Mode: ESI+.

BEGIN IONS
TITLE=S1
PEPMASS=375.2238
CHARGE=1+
84.0450 21 C4H6NO+
84.0814 56 C5H10N+
86.0970 100 C5H12N+
110.0717 23 C5H8N3+
129.1024 52 C6H13N2O+
143.1180 18 C7H15N2O+
157.1336 22 C8H17N2O+
171.1493 24 C9H19N2O+
173.0923 34 C7H13N2O3+
185.1649 21 C10H21N2O+ (loss of C6H10N2O5)
187.1077 15 C8H15N2O3+ (loss of C8H16N2O3)
187.1443 20 C9H19N2O2+ (loss of C7H12N2O4)
191.1028 15 C7H15N2O4+ (loss of C9H16N2O2)
357.2131 15 C16H29N4O5+ (loss of H2O)
END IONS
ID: C16H31N4O6+; most likely C16H30N4O6 as [M+H]+. No structure assigned. Estimated probability 0.93. Eluted at 80 s.

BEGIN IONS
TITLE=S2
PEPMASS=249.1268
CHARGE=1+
84.0449 4 C4H6NO+ (loss of C6H15NO2S)
84.0814 10 C5H10N+ (loss of C5H11NO3S)
86.0970 12 C5H12N+ (loss of C5H9NO3S)
104.0532 33 C4H10NS+ (loss of C6H11NO3)
110.0716 10
129.1024 5 C6H13N2O+ (loss of C4H8O2S)
133.0319 21 C5H9O2S+ (loss of C5H12N2O)
150.0583 100 C5H12NO2S+ (loss of C5H9NO)
155.1179 10 C8H15N2O+ (loss of C2H6O2S)
201.1234 6 C9H17N2O3+ (loss of CH4S)
203.1211 7 C9H19N2OS+ (loss of CH2O2)
249.1252 33 precursor
END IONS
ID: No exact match. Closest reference: Glycyl-dl-methionine, CSCCC(NC(=O)CN)C(=O)O ([M+H]+ 207.0798), shifted by +42.0470 (+C3H6). Ion C10H21N2O3S+, neutral C10H20N2O3S. The scaffold is a hypothesis. Eluted at 91 s.

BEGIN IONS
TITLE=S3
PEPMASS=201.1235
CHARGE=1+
84.0451 17 C4H6NO+ (loss of C5H11NO2)
84.0814 27 C5H10N+ (loss of C4H7NO3)
86.0971 79 C5H12N+ (loss of C4H5NO3)
90.0555 12 C3H8NO2+ (loss of C6H9NO)
110.0717 5
116.0710 5 C5H10NO2+ (loss of C4H7NO)
120.0810 7
129.1024 22 C6H13N2O+ (loss of C3H4O2)
130.0865 100 C6H12NO2+ (loss of C3H5NO)
156.0770 6
156.1134 5
173.1288 6 C8H17N2O2+ (loss of CO)
175.1191 22
201.1231 42 precursor
END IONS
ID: The ion is C9H17N2O3+. Estimated probability 0.99. Eluted at 60 s.

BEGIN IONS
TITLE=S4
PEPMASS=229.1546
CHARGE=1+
84.0814 17 C5H10N+ (loss of C6H11NO3)
86.0970 84 C5H12N+ (loss of C6H9NO3)
116.0709 100 C5H10NO2+ (loss of C6H11NO)
129.1024 12 C6H13N2O+ (loss of C5H8O2)
130.0864 7 C6H12NO2+ (loss of C5H9NO)
183.1495 4 C10H19N2O+ (loss of CH2O2)
229.1546 43 precursor
END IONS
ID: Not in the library, but it fragments like Leu-Glu (CC(C)CC(N)C(=O)NC(CCC(=O)O)C(=O)O) offset by -31.9898 = -O2. So [M+H]+ of C11H20N2O3. The scaffold is a hypothesis. Eluted at 104 s.

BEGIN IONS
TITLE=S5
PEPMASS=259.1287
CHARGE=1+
81.0341 5 C5H5O+ (loss of C6H14N2O4)
84.0450 4 C4H6NO+ (loss of C7H13NO4)
84.0814 12 C5H10N+ (loss of C6H9NO5)
86.0970 21 C5H12N+ (loss of C6H7NO5)
110.0716 4
129.1024 10 C6H13N2O+ (loss of C5H6O4)
138.0551 3 C7H8NO2+ (loss of C4H11NO3)
184.0844 12 C8H12N2O3+•
197.0806 4 C10H13O4+ (loss of CH6N2O)
212.0790 3 C9H12N2O4+•
213.0870 8 C9H13N2O4+ (loss of C2H6O)
223.1079 4 C11H15N2O3+ (loss of 2 H2O)
244.1054 24 C10H16N2O5+•
259.1291 100 precursor
END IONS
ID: The ion is C11H19N2O5+. Estimated probability 0.99. Eluted at 77 s.

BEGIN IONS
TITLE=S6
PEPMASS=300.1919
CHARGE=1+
84.0450 19 C4H6NO+
84.0814 65 C5H10N+
86.0970 93 C5H12N+
89.0603 38
110.0717 24 C5H8N3+ (loss of C9H18O4)
116.0709 47 C5H10NO2+ (loss of C9H16N2O2)
129.1024 44 C6H13N2O+ (loss of C8H13NO3)
130.0865 20 C6H12NO2+ (loss of C8H14N2O2)
133.0861 23
183.1494 28 C10H19N2O+ (loss of C4H7NO3)
187.1078 100 C8H15N2O3+ (loss of C6H11NO)
201.1235 25 C9H17N2O3+ (loss of C5H9NO)
211.1442 20 C11H19N2O2+ (loss of C3H7NO2)
300.1930 26 precursor
END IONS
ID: C14H26N3O4+; most likely C14H25N3O4 as [M+H]+. No structure assigned. Estimated probability 0.97. Eluted at 121 s.

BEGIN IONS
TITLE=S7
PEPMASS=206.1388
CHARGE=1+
75.0447 17 C3H7O2+ (loss of C6H13NO2)
84.0814 2 C5H10N+ (loss of C4H10O4)
86.0970 1 C5H12N+ (loss of C4H8O4)
87.0446 6 C4H7O2+ (loss of C5H13NO2)
89.0238 3 C3H5O3+ (loss of C6H15NO)
98.0605 2 C5H8NO+ (loss of C4H12O3)
103.0393 1 C4H7O3+ (loss of C5H13NO)
104.1074 2 C5H14NO+ (loss of C4H6O3)
110.0716 1
118.0865 1 C5H12NO2+ (loss of C4H8O2)
142.0864 1 C7H12NO2+ (loss of C2H8O2)
147.0652 11 C6H11O4+ (loss of C3H9N)
174.1125 1 C8H16NO3+ (loss of CH4O)
206.1386 100 precursor
END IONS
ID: The ion is C9H20NO4+. Estimated probability 1.00. Eluted at 54 s.

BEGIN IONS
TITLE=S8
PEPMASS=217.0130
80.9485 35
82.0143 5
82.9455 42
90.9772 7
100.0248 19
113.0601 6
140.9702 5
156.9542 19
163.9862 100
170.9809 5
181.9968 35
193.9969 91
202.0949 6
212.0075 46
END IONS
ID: Unassigned. Eluted at 40 s.

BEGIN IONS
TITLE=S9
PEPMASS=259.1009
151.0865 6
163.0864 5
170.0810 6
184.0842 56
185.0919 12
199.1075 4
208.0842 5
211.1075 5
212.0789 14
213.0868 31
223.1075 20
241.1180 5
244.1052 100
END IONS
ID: No confident match or formula. Eluted at 39 s.

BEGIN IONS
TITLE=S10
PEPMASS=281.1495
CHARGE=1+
84.0450 16 C4H6NO+ (loss of C10H15NO3)
84.0814 51 C5H10N+ (loss of C9H11NO4)
86.0970 37 C5H12N+ (loss of C9H9NO4)
110.0717 14
120.0810 12
123.0794 13
129.1025 34 C6H13N2O+ (loss of C8H8O3)
134.0967 8 C9H12N+ (loss of C5H9NO4)
136.0759 100 C8H10NO+ (loss of C6H11NO3)
165.0548 9 C9H9O3+ (loss of C5H12N2O)
182.0813 20 C9H12NO3+ (loss of C5H9NO)
245.1289 15 C14H17N2O2+ (loss of 2 H2O)
263.1390 17 C14H19N2O3+ (loss of H2O)
281.1504 57 precursor
END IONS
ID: C14H21N2O4+; most likely C14H20N2O4 as [M+H]+. No structure assigned. Estimated probability 0.96. Eluted at 84 s.

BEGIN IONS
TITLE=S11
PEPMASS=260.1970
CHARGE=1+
84.0450 20 C4H6NO+ (loss of C8H20N2O2)
84.0814 100 C5H10N+ (loss of C7H16N2O3)
86.0970 95 C5H12N+ (loss of C7H14N2O3)
110.0716 16 C5H8N3+ (loss of C7H18O3)
120.0810 26
129.1024 73 C6H13N2O+ (loss of C6H13NO2)
130.0864 31 C6H12NO2+ (loss of C6H14N2O)
143.1180 39 C7H15N2O+ (loss of C5H11NO2)
144.0656 21 C6H10NO3+ (loss of C6H16N2)
147.1128 34 C6H15N2O2+ (loss of C6H11NO)
157.1336 16 C8H17N2O+ (loss of C4H9NO2)
161.0922 24 C6H13N2O3+ (loss of C6H13N)
245.1089 23
260.1969 23 precursor
END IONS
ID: C12H26N3O3+; most likely C12H25N3O3 as [M+H]+. No structure assigned. Estimated probability 0.92. Eluted at 66 s.

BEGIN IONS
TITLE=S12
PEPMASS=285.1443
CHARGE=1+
195.1127 2 C10H15N2O2+ (loss of C3H6O3)
197.0919 34 C9H13N2O3+ (loss of C4H8O2)
226.1310 16 C11H18N2O3+•
239.1024 2 C11H15N2O4+ (loss of C2H6O)
241.0816 21 C10H13N2O5+ (loss of C3H8)
270.1208 17 C12H18N2O5+•
285.1442 100 precursor
END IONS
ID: Level 2: Palythene | C13H20N2O5 | [M+H]+ | CC=CNC1=C(OC)C(=NCC(=O)O)CC(O)(CO)C1 Ambiguous: CCC=NC1=C(OC)C(=NCC(=O)O)CC(O)(CO)C1 fits too. Eluted at 79 s.

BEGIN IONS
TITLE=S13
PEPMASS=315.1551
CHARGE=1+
84.0450 3 C4H6NO+
84.0814 18 C5H10N+
86.0970 10 C5H12N+
97.0289 3 C5H5O2+
110.0717 3
129.1024 13 C6H13N2O+ (loss of C8H10O5)
130.0864 2 C6H12NO2+ (loss of C8H11NO4)
227.1026 7 C10H15N2O4+ (loss of C4H8O2)
240.1107 3 C11H16N2O4+•
257.1132 9 C11H17N2O5+ (loss of C3H6O)
267.1340 2 C13H19N2O4+ (loss of CH4O2)
271.0926 4 C11H15N2O6+ (loss of C3H8)
300.1317 10 C13H20N2O6+•
315.1550 100 precursor
END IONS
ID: Formula C14H22N2O6 ([M+H]+), rings plus double bonds: 5. No structure assigned. Eluted at 56 s.

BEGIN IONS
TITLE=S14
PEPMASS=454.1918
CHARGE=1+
84.0450 29 C4H6NO+
84.0813 13 C5H10N+
99.0445 16 C5H7O2+
126.0551 100 C6H8NO2+
127.0391 45 C6H7O3+
129.1023 12
138.0550 75 C7H8NO2+
144.0656 47 C6H10NO3+
155.0337 12 C7H7O4+
168.0655 25 C8H10NO3+
186.0761 58 C8H12NO4+
187.0601 35 C8H11O5+
204.0867 69 C8H14NO5+
282.1421 14
END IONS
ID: C18H32NO12+; most likely C18H31NO12 as [M+H]+. No structure assigned. Estimated probability 0.98. Eluted at 88 s.

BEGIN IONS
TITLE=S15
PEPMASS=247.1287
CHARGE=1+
84.0450 39 C4H6NO+ (loss of C6H13NO4)
84.0814 21 C5H10N+ (loss of C5H9NO5)
86.0970 22 C5H12N+ (loss of C5H7NO5)
98.0605 33 C5H8NO+ (loss of C5H11NO4)
104.0532 38
104.0710 19 C4H10NO2+ (loss of C6H9NO3)
116.0709 99 C5H10NO2+ (loss of C5H9NO3)
120.0810 15
129.1024 15 C6H13N2O+ (loss of C4H6O4)
144.0656 52 C6H10NO3+ (loss of C4H9NO2)
155.0815 17 C7H11N2O2+ (loss of C3H8O3)
176.0918 100 C7H14NO4+ (loss of C3H5NO)
215.1039 16
229.1181 49 C10H17N2O4+ (loss of H2O)
END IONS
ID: C10H19N2O5+; most likely C10H18N2O5 as [M+H]+. No structure assigned. Class: Carboxylic acids and derivatives. Estimated probability 0.98. Eluted at 97 s.

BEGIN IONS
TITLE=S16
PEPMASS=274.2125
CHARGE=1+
84.0450 5 C4H6NO+ (loss of C9H22N2O2)
84.0814 100 C5H10N+ (loss of C8H18N2O3)
86.0970 29 C5H12N+ (loss of C8H16N2O3)
110.0717 4
120.0810 5
129.1024 42 C6H13N2O+ (loss of C7H15NO2)
143.1180 9 C7H15N2O+ (loss of C6H13NO2)
144.0657 5 C6H10NO3+ (loss of C7H18N2)
144.1020 6 C7H14NO2+ (loss of C6H14N2O)
157.1336 6 C8H17N2O+ (loss of C5H11NO2)
161.0921 6 C6H13N2O3+ (loss of C7H15N)
161.1285 5 C7H17N2O2+ (loss of C6H11NO)
257.1860 11 C13H25N2O3+ (loss of NH3)
274.2119 24 precursor
END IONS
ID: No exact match. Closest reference: H-Lys-Leu-OH, CC(C)CC(NC(=O)C(N)CCCCN)C(=O)O ([M+H]+ 260.1969), shifted by +14.0157 (+CH2). Likely C13H27N3O3, observed as [M+H]+. Likely change: one more CH2 (methylated form or homolog). The formula is firmer than the structure. Eluted at 109 s.

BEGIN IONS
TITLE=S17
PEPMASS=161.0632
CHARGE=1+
84.0814 8
99.0445 100 C5H7O2+ (loss of C2H6S)
104.0710 10
119.9879 7
161.0631 96 precursor
END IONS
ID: The ion is C7H13O2S+. Another ion of the same compound would help confirm this. Estimated probability 0.96. Eluted at 52 s.

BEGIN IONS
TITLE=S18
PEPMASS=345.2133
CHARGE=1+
84.0450 14 C4H6NO+
84.0814 54 C5H10N+
86.0970 100 C5H12N+
110.0716 10 C5H8N3+
129.1024 51 C6H13N2O+
133.0609 30 C4H9N2O3+
136.0759 10 C8H10NO+
157.1336 14 C8H17N2O+ (loss of C7H12N2O4)
161.0922 11 C6H13N2O3+ (loss of C9H16N2O2)
171.1492 9 C9H19N2O+ (loss of C6H10N2O4)
185.1293 10 C9H17N2O2+ (loss of C6H12N2O3)
185.1649 55 C10H21N2O+ (loss of C5H8N2O4)
213.1597 21 C11H21N2O2+ (loss of C4H8N2O3)
246.1443 9 C10H20N3O4+ (loss of C5H9NO)
END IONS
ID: C15H29N4O5+; most likely C15H28N4O5 as [M+H]+. No structure assigned. Estimated probability 0.93. Eluted at 76 s.
Candidates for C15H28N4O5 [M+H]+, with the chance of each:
  CC(C)CC(N)C(=O)NC(C)C(=O)NC(C)C(=O)NC(C)C(=O)O 10%
  other 90%

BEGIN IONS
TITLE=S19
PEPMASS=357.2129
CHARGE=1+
84.0450 19 C4H6NO+
84.0814 63 C5H10N+
86.0970 54 C5H12N+
110.0717 28 C5H8N3+
116.0710 21 C5H10NO2+
129.1024 100 C6H13N2O+
141.1023 62 C7H13N2O+
169.0972 69 C8H13N2O2+ (loss of C8H16N2O3)
169.1335 31 C9H17N2O+ (loss of C7H12N2O4)
187.1078 34 C8H15N2O3+ (loss of C8H14N2O2)
197.1285 22 C10H17N2O2+ (loss of C6H12N2O3)
215.1390 19 C10H19N2O3+ (loss of C6H10N2O2)
244.1291 43 C10H18N3O4+ (loss of C6H11NO)
357.2142 34 precursor
END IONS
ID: C16H29N4O5+; most likely C16H28N4O5 as [M+H]+. No structure assigned. Estimated probability 0.93. Eluted at 92 s.

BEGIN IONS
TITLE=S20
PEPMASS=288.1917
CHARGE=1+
84.0451 9 C4H6NO+
84.0814 38 C5H10N+
86.0970 100 C5H12N+
110.0717 8 C5H8N3+ (loss of C8H18O4)
116.0710 6 C5H10NO2+ (loss of C8H16N2O2)
129.1024 24 C6H13N2O+ (loss of C7H13NO3)
130.0865 9 C6H12NO2+ (loss of C7H14N2O2)
171.1493 65 C9H19N2O+ (loss of C4H7NO3)
175.1075 9 C7H15N2O3+ (loss of C6H11NO)
175.1196 6
185.1650 49 C10H21N2O+ (loss of C3H5NO3)
189.1234 14 C8H17N2O3+ (loss of C5H9NO)
199.1442 24 C10H19N2O2+ (loss of C3H7NO2)
213.1598 17 C11H21N2O2+ (loss of C2H5NO2)
END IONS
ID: C13H26N3O4+; most likely C13H25N3O4 as [M+H]+. No structure assigned. Class: Polypeptides. Estimated probability 0.98. Eluted at 74 s.

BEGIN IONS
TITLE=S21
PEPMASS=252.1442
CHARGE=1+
84.0814 6 C5H10N+ (loss of C5H12O6)
86.0970 6 C5H12N+ (loss of C5H10O6)
104.1074 100 C5H14NO+ (loss of C5H8O5)
132.1021 19 C6H14NO2+ (loss of C4H8O4)
252.1442 94 precursor
END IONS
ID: Ion formula probably C10H22NO6+. Estimated probability 0.80. Eluted at 39 s.

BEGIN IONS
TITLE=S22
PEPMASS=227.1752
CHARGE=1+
79.0549 3 C6H7+ (loss of C6H16N2O2)
86.0971 7 C5H12N+ (loss of C7H11NO2)
90.9773 8
96.0813 19 C6H10N+ (loss of C6H13NO2)
97.0654 2 C6H9O+ (loss of C6H14N2O)
100.1126 3 C6H14N+ (loss of C6H9NO2)
107.0857 2 C8H11+ (loss of C4H12N2O2)
113.1076 4 C6H13N2+ (loss of C6H10O2)
114.0917 13 C6H12NO+ (loss of C6H11NO)
125.0712 5 C6H9N2O+ (loss of C6H14O)
182.1541 2 C11H20NO+ (loss of CH3NO)
195.0768 10
209.1652 21 C12H21N2O+ (loss of H2O)
227.1755 100 precursor
END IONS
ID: The ion is C12H23N2O2+. Estimated probability 1.00. Eluted at 30 s.

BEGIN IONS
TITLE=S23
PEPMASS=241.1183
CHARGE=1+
84.0814 11 C5H10N+ (loss of C6H7NO4)
86.0970 8 C5H12N+ (loss of C6H5NO4)
110.0716 10
120.0810 7
129.1024 8 C6H13N2O+ (loss of C5H4O3)
149.0710 24 C8H9N2O+ (loss of C3H8O3)
151.0866 25 C8H11N2O+ (loss of C3H6O3)
163.0867 44 C9H11N2O+ (loss of C2H6O3)
166.0738 6
181.0973 12 C9H13N2O2+ (loss of C2H4O2)
208.0844 28 C10H12N2O3+•
211.1078 12 C10H15N2O3+ (loss of CH2O)
223.1078 100 C11H15N2O3+ (loss of H2O)
241.1187 9 precursor
END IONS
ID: C11H17N2O4+; most likely C11H16N2O4 as [M+H]+. No structure assigned. Estimated probability 0.97. Eluted at 81 s.

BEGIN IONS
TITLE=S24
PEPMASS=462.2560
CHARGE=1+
84.0450 13 C4H6NO+
84.0814 46 C5H10N+
86.0970 100 C5H12N+
106.0503 17 C3H8NO3+
117.0662 13 C4H9N2O2+
129.1024 52 C6H13N2O+
143.1180 13 C7H15N2O+
145.0608 48 C5H9N2O3+
173.1286 14 C8H17N2O2+
185.1649 72 C10H21N2O+
213.1599 40 C11H21N2O2+
232.0928 58 C8H14N3O5+
250.1033 25 C8H16N3O6+
444.2449 12 C19H34N5O7+ (loss of H2O)
END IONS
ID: C19H36N5O8+; most likely C19H35N5O8 as [M+H]+. No structure assigned. Estimated probability 0.99. Eluted at 90 s.

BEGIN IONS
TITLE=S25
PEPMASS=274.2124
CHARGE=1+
84.0450 13 C4H6NO+ (loss of C9H22N2O2)
84.0814 79 C5H10N+ (loss of C8H18N2O3)
86.0970 100 C5H12N+ (loss of C8H16N2O3)
110.0716 12
116.0708 7 C5H10NO2+ (loss of C8H18N2O)
120.0810 10
129.1024 66 C6H13N2O+ (loss of C7H15NO2)
130.0864 7 C6H12NO2+ (loss of C7H16N2O)
144.1020 75 C7H14NO2+ (loss of C6H14N2O)
157.1336 27 C8H17N2O+ (loss of C5H11NO2)
161.1285 74 C7H17N2O2+ (loss of C6H11NO)
175.1195 7
185.1285 8
274.2122 49 precursor
END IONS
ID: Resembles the [M+H]+ spectrum of isoleucyl-lysine (CCC(C)C(N)C(=O)NC(CCCCN)C(=O)O, m/z 260.1969); the precursor differs by +CH2. That gives C13H27N3O3 ([M+H]+). The link is tentative. Eluted at 66 s.

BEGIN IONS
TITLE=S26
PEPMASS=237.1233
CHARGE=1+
84.0813 8 C5H10N+ (loss of C7H7NO3)
86.0970 13 C5H12N+ (loss of C7H5NO3)
120.0810 100
129.1024 8 C6H13N2O+ (loss of C6H4O2)
END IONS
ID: The ion is C12H17N2O3+. Class: Carboxylic acids and derivatives. May be an in-source fragment. Estimated probability 1.00. Eluted at 91 s.

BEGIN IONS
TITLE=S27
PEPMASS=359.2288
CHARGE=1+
84.0450 20 C4H6NO+
84.0814 98 C5H10N+
86.0970 82 C5H12N+
101.0714 7 C4H9N2O+
129.1024 100 C6H13N2O+
130.0500 47 C5H8NO3+
143.1179 7 C7H15N2O+
147.0764 79 C5H11N2O3+
161.0922 7 C6H13N2O3+ (loss of C10H18N2O2)
171.1492 9 C9H19N2O+ (loss of C7H12N2O4)
185.1649 34 C10H21N2O+ (loss of C6H10N2O4)
199.1804 11 C11H23N2O+ (loss of C5H8N2O4)
201.1233 7 C9H17N2O3+ (loss of C7H14N2O2)
213.1596 10 C11H21N2O2+ (loss of C5H10N2O3)
END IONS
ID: C16H31N4O5+; most likely C16H30N4O5 as [M+H]+. No structure assigned. Class: Polypeptides. Estimated probability 0.98. Eluted at 82 s.

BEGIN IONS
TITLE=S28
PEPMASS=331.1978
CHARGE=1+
84.0450 12 C4H6NO+
84.0814 38 C5H10N+
86.0970 100 C5H12N+
102.0554 6 C4H8NO2+
110.0717 10 C5H8N3+
115.0870 12 C5H11N2O+
116.0710 5 C5H10NO2+
129.1025 31 C6H13N2O+
143.0816 8 C6H11N2O2+ (loss of C8H16N2O3)
143.1180 9 C7H15N2O+ (loss of C7H12N2O4)
157.1337 15 C8H17N2O+ (loss of C6H10N2O4)
185.1287 5 C9H17N2O2+ (loss of C5H10N2O3)
186.1237 7 C8H16N3O2+ (loss of C6H11NO3)
189.1234 21 C8H17N2O3+ (loss of C6H10N2O2)
END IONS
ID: C14H27N4O5+; most likely C14H26N4O5 as [M+H]+. No structure assigned. Estimated probability 0.96. Eluted at 114 s.

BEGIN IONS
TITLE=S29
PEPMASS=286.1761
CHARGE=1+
84.0450 25 C4H6NO+
84.0814 100 C5H10N+
86.0971 98 C5H12N+
110.0717 31 C5H8N3+ (loss of C8H16O4)
116.0710 48 C5H10NO2+ (loss of C8H14N2O2)
129.1025 93 C6H13N2O+ (loss of C7H11NO3)
130.0865 26 C6H12NO2+ (loss of C7H12N2O2)
143.1181 47 C7H15N2O+ (loss of C6H9NO3)
144.1021 14 C7H14NO2+ (loss of C6H10N2O2)
161.1286 12 C7H17N2O2+ (loss of C6H7NO2)
173.0922 36 C7H13N2O3+ (loss of C6H11NO)
187.1079 62 C8H15N2O3+ (loss of C5H9NO)
197.1286 11 C10H17N2O2+ (loss of C3H7NO2)
227.1010 12
END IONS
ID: C13H24N3O4+; most likely C13H23N3O4 as [M+H]+. No structure assigned. Estimated probability 0.94. Eluted at 115 s.

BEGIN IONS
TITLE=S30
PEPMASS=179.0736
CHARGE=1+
75.0448 5 C3H7O2+ (loss of C4H8OS)
87.0269 5 C4H7S+ (loss of C3H8O3)
89.0239 4 C3H5O3+ (loss of C4H10S)
99.0446 16 C5H7O2+ (loss of C2H8OS)
117.0549 100 C5H9O3+ (loss of C2H6S)
129.0371 12 C6H9OS+ (loss of CH6O2)
179.0728 11 precursor
END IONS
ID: C7H15O3S+; most likely C7H15O3S as [M]+. No structure assigned. Estimated probability 0.82. Eluted at 30 s.
Candidates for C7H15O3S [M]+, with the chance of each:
  (4-carboxy-3-hydroxybutyl)-dimethylsulfanium, C[S+](C)CCC(O)CC(=O)O 40%
  COC(=O)C(O)CC[S+](C)C (in silico) 3%
  other 57%

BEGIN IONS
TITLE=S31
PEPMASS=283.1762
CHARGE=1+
84.0814 14 C5H10N+ (loss of C8H13N3O3)
86.0970 12 C5H12N+ (loss of C8H11N3O3)
110.0717 100 C5H8N3+ (loss of C8H15NO3)
120.0810 7
129.1024 9 C6H13N2O+ (loss of C7H10N2O2)
136.0759 6 C8H10NO+ (loss of C5H13N3O2)
170.0925 22 C7H12N3O2+ (loss of C6H11NO)
223.1553 8 C11H19N4O+ (loss of C2H4O2)
251.1502 8 C12H19N4O2+ (loss of CH4O)
283.1766 23 precursor
END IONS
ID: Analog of Histidinyl-Leucine (CC(C)CC(NC(=O)C(N)Cc1c[nH]cn1)C(=O)O); mass difference +14.0157, +CH2. Formula C13H22N4O3, [M+H]+. Suggests one more CH2 (methylated form or homolog). The scaffold is a hypothesis. Eluted at 104 s.

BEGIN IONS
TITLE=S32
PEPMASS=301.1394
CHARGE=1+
84.0813 6 C5H10N+
86.0970 4 C5H12N+
110.0716 2
129.1024 4 C6H13N2O+ (loss of C7H8O5)
165.0659 4 C8H9N2O2+ (loss of C5H12O4)
193.0970 2 C10H13N2O2+ (loss of C3H8O4)
209.0556 4
213.0869 17 C9H13N2O4+ (loss of C4H8O2)
237.0868 2 C11H13N2O4+ (loss of C2H8O2)
242.1260 6 C11H18N2O4+•
253.1183 3 C12H17N2O4+ (loss of CH4O2)
257.0767 16 C10H13N2O6+ (loss of C3H8)
286.1158 11 C12H18N2O6+•
301.1393 100 precursor
END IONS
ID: C13H21N2O6+; most likely C13H20N2O6 as [M+H]+. No structure assigned. Estimated probability 0.98. Eluted at 55 s.

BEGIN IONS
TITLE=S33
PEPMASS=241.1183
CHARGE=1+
80.9485 16
82.9454 6
136.0634 5
149.0710 20 C8H9N2O+ (loss of C3H8O3)
151.0866 24 C8H11N2O+ (loss of C3H6O3)
163.0867 44 C9H11N2O+ (loss of C2H6O3)
166.0738 5
176.0581 4
180.8942 7
181.0973 11 C9H13N2O2+ (loss of C2H4O2)
208.0843 28 C10H12N2O3+•
211.1079 10 C10H15N2O3+ (loss of CH2O)
223.1078 100 C11H15N2O3+ (loss of H2O)
241.1188 7 precursor
END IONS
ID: C11H17N2O4+; most likely C11H16N2O4 as [M+H]+. No structure assigned. Estimated probability 0.96. Eluted at 37 s.

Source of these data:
Study organism: Lingulodinium
Acquired on: Q Exactive
Setting: coastal pier, red tide bloom
Material: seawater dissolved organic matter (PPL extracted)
Method: positive mode
Title: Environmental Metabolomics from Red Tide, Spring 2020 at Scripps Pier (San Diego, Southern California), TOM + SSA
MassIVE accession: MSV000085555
